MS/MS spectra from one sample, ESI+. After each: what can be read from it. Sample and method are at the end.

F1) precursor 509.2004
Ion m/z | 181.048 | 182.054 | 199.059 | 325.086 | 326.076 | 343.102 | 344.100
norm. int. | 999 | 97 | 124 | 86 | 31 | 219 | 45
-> Likely formula C25H32O11 ([M+H]+, ion C25H33O11+). Class: Tannins. (p = 0.96). Retention time: 3.3 min.
Fragment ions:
- 181.048 = C9H9O4+
- 199.059 = C9H11O5+
- 343.102 = C15H19O9+

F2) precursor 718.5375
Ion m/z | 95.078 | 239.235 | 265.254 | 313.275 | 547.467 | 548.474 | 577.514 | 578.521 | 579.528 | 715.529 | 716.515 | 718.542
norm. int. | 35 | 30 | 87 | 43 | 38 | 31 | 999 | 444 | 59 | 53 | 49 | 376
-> Level 3: PE 34:1 | C39H76NO8P | [M+H]+. Retention time: 8.7 min.
Fragment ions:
- 265.254 = C18H33O+
- 313.275 = C19H37O3+
- 718.542 = C39H77NO8P+ precursor

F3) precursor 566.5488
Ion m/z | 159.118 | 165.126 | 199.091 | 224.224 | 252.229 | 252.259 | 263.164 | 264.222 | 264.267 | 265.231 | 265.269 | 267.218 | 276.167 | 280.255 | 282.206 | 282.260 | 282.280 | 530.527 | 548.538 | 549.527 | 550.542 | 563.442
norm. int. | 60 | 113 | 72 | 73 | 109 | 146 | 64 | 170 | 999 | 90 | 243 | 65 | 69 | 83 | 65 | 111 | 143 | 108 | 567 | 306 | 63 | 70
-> Level 3: Cer 18:1;O2/18:0 | C36H71NO3 | [M+H]+. Double-bond positions are not determined. Retention time: 8.8 min.
Fragment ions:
- 159.118 = C12H15+
- 165.126 = C11H17O+
- 264.267 = C18H34N+
- 282.280 = C18H36NO+
- 530.527 = C36H68NO+ loss of 2 H2O
- 548.538 = C36H70NO2+ loss of H2O
- 549.527 = C36H69O3+ loss of NH3

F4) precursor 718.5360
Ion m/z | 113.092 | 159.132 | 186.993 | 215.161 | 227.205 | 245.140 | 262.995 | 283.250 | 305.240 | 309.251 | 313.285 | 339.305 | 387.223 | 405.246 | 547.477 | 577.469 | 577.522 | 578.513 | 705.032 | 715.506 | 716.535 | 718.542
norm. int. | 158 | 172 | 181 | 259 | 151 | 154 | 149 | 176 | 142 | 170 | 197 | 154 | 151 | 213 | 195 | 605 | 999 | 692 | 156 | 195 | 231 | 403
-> PE 34:1, C39H76NO8P, [M+H]+; phosphatidylethanolamine by its class-specific fragments. Retention time: 9.2 min.
Fragment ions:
- 245.140 = C12H21O5+
- 339.305 = C25H39+
- 547.477 = C35H63O4+
- 577.522 = C37H69O4+
- 578.513 = C36H68NO4+
- 718.542 = C39H77NO8P+ precursor

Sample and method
Organism: Homo sapiens
MS platform: maXis
Preparation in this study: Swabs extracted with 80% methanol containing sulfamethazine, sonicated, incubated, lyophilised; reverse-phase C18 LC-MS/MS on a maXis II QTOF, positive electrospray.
Clinical group: deceased
Method: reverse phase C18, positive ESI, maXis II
Material: skin swab
Treatment: decomposition of donor body outdoors
Extract: 80% methanol
Data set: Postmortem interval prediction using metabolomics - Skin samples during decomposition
